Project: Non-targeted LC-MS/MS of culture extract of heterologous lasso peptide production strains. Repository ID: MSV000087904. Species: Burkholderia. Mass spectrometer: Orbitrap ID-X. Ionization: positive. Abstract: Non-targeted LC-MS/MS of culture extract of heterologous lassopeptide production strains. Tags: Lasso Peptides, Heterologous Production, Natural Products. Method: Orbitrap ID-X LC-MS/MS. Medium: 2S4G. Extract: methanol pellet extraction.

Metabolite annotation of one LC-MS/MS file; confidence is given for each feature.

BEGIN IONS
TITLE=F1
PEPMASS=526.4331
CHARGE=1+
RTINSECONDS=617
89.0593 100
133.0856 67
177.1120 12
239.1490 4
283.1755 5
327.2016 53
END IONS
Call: Ion C27H60NO8+, likely [M+NH4]+ of C27H56O8; structure open. Class: Organooxygen compounds.
Chance of each structure for C27H56O8 [M+NH4]+: CCCCCCCCCCCCCOCCOCCOCCOCCOCCOCCOCCO (19%) | CCCCCCCCCCCC(C)OCCOCCOCCOCCOCCOCCOCCO (in silico) (10%) | other (71%)
Assigned peaks: 239.1490 C10H23O6+ | 283.1755 C12H27O7+ | 327.2016 C14H31O8+

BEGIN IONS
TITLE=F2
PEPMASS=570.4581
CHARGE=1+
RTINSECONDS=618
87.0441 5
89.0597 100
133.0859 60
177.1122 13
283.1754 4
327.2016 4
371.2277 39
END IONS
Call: Ion C29H64NO9+, likely [M+NH4]+ of C29H60O9; structure open. Class: Organooxygen compounds.
Chance of each structure for C29H60O9 [M+NH4]+: CCCCCCCCCCCC(C)OCCOCCOCCOCCOCCOCCOCCOCCO (26%) | CCCCCCCCCCCCCOCCOCCOCCOCCOCCOCCOCCOCCO (14%) | CCCCCCCCCCC(CC)OCCOCCOCCOCCOCCOCCOCCOCCO (in silico) (4%) | CCCCCCC(CCCCCC)OCCOCCOCCOCCOCCOCCOCCOCCO (in silico) (3%) | other (53%)
Assigned peaks: 87.0441 C4H7O2+ | 89.0597 C4H9O2+ | 133.0859 C6H13O3+ | 177.1122 C8H17O4+ | 283.1754 C12H27O7+ | 327.2016 C14H31O8+ | 371.2277 C16H35O9+

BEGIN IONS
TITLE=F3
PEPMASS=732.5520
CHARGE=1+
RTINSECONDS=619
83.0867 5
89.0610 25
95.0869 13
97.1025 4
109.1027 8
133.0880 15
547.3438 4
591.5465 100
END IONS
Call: No confident match or formula.

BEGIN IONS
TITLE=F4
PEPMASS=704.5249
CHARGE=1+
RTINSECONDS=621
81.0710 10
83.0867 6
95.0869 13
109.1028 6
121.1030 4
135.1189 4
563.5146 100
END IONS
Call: Composition C38H75NO8P+; not identified further. Class: Glycerophospholipids.
Assigned peaks: 563.5146 C33H72O4P+

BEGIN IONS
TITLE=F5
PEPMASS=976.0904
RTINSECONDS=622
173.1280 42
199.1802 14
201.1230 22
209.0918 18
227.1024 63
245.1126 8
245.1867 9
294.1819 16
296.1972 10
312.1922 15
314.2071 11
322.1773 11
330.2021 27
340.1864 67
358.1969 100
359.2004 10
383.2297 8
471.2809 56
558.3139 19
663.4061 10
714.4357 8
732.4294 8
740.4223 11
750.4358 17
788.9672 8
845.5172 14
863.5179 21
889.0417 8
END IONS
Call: Unassigned.
